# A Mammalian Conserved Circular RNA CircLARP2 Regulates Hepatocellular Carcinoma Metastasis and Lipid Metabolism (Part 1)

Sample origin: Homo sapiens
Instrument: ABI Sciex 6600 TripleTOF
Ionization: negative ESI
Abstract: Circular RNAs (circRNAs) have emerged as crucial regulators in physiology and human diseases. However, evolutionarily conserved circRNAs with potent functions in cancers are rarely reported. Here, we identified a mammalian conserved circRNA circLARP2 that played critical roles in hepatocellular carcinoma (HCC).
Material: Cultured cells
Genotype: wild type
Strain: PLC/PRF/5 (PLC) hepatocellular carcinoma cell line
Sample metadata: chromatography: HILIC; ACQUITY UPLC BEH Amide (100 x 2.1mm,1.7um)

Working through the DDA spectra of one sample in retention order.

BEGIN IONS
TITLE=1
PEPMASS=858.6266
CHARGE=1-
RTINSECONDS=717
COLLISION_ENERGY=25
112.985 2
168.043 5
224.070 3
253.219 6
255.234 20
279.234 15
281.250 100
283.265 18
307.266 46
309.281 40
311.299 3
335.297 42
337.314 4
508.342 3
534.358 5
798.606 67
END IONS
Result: Lipid: PC 38:2 (C46H88NO8P, [M+HCOO]-).
Assigned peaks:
  m/z 168.043 C4H11NO4P-
  m/z 253.219 C16H29O2-
  m/z 255.234 C16H31O2-
  m/z 279.234 C18H31O2-
  m/z 281.250 C18H33O2-
  m/z 283.265 C18H35O2-
  m/z 307.266 C20H35O2-
  m/z 309.281 C20H37O2-
  m/z 335.297 C22H39O2-
  m/z 534.358 C27H53NO7P-
  m/z 798.606 C45H85NO8P- (loss of C2H4O2)

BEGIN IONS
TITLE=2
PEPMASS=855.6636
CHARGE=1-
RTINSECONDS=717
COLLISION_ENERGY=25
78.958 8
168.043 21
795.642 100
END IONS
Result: Ion C48H92N2O8P-, likely [M+HCOO]- of C47H91N2O6P; structure open. Class: Sphingolipids.
Assigned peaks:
  m/z 168.043 C4H11NO4P-
  m/z 795.642 C46H88N2O6P- (loss of C2H4O2)

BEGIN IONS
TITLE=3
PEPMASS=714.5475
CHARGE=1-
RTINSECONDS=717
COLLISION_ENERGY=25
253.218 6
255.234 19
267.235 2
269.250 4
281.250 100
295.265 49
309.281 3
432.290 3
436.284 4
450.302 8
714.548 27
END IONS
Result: Composition C40H77NO7P-; not identified further.
Assigned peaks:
  m/z 253.218 C16H29O2-
  m/z 255.234 C16H31O2-
  m/z 281.250 C18H33O2-
  m/z 295.265 C19H35O2-
  m/z 450.302 C22H45NO6P-
  m/z 714.548 C40H77NO7P- precursor

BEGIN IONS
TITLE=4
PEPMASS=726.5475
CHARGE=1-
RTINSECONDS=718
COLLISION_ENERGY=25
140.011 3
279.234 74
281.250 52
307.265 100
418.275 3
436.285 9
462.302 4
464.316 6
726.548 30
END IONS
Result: Composition C41H77NO7P-; not identified further. Class: Glycerophospholipids.
Assigned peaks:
  m/z 279.234 C18H31O2-
  m/z 281.250 C18H33O2-
  m/z 307.265 C20H35O2-
  m/z 436.285 C21H43NO6P-
  m/z 464.316 C23H47NO6P-
  m/z 726.548 C41H77NO7P- precursor

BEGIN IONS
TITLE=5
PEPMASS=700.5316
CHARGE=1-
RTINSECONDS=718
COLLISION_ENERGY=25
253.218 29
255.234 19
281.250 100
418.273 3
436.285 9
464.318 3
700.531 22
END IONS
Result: Ion C39H75NO7P-, likely [M-H]- of C39H76NO7P; structure open. Class: Glycerophospholipids.
Assigned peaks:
  m/z 253.218 C16H29O2-
  m/z 255.234 C16H31O2-
  m/z 281.250 C18H33O2-
  m/z 436.285 C21H43NO6P-
  m/z 700.531 C39H75NO7P- precursor

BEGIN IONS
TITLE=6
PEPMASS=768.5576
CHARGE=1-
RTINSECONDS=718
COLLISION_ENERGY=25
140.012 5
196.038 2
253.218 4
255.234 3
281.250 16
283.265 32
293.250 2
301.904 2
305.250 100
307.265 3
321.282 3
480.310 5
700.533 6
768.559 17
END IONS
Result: PE 18:0_20:3, C43H80NO8P, [M-H]-; phosphatidylethanolamine by its class-specific fragments.
Assigned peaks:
  m/z 140.012 C2H7NO4P-
  m/z 281.250 C18H33O2-
  m/z 283.265 C18H35O2-
  m/z 305.250 C20H33O2-
  m/z 480.310 C23H47NO7P-
  m/z 700.533 C39H75NO7P- (loss of C4H4O)
  m/z 768.559 C43H79NO8P- precursor

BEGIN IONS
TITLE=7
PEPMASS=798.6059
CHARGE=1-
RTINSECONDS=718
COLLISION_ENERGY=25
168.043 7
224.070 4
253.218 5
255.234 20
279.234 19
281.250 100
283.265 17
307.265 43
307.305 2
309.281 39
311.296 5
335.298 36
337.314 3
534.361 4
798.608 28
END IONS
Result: Ion C45H85NO8P-, likely [M-H]- of C45H86NO8P; structure open.
Assigned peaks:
  m/z 168.043 C4H11NO4P-
  m/z 253.218 C16H29O2-
  m/z 255.234 C16H31O2-
  m/z 279.234 C18H31O2-
  m/z 281.250 C18H33O2-
  m/z 283.265 C18H35O2-
  m/z 307.265 C20H35O2-
  m/z 309.281 C20H37O2-
  m/z 311.296 C20H39O2-
  m/z 798.608 C45H85NO8P- precursor

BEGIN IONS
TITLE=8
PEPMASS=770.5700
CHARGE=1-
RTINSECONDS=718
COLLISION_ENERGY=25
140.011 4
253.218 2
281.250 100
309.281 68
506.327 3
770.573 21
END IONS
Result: Ion C43H81NO8P-, likely [M-H]- of C43H82NO8P; structure open.
Assigned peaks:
  m/z 281.250 C18H33O2-
  m/z 309.281 C20H37O2-
  m/z 770.573 C43H81NO8P- precursor

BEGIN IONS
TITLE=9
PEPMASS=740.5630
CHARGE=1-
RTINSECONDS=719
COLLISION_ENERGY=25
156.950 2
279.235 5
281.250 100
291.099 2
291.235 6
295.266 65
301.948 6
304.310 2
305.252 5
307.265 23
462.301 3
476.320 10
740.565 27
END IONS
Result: Ion C42H79NO7P-, likely [M-H]- of C42H80NO7P; structure open.
Assigned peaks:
  m/z 279.235 C18H31O2-
  m/z 281.250 C18H33O2-
  m/z 291.235 C19H31O2-
  m/z 295.266 C19H35O2-
  m/z 307.265 C20H35O2-
  m/z 740.565 C42H79NO7P- precursor

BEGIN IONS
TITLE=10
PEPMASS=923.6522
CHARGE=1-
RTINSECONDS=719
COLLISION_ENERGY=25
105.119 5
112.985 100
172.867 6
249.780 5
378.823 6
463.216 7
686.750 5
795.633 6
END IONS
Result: Composition C49H93N2NaO10P-; not identified further. Another ion of the same compound would help confirm this.
Assigned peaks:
  m/z 112.985 C2H2NaO4-

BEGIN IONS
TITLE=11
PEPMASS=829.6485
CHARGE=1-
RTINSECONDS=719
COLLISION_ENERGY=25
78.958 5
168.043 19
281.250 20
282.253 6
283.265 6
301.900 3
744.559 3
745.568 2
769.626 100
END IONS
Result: Lipid: SM 40:2;O2 (C45H89N2O6P, [M+HCOO]-). Only the total of carbons and double bonds is known.
Assigned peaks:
  m/z 168.043 C4H11NO4P-
  m/z 281.250 C18H33O2-
  m/z 283.265 C18H35O2-
  m/z 769.626 C44H86N2O6P- (loss of C2H4O2)

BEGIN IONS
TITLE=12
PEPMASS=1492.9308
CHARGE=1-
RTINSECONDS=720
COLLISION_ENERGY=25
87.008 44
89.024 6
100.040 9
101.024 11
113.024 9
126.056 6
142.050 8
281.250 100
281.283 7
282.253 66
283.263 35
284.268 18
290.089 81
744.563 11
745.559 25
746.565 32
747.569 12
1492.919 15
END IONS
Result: No confident match or formula.
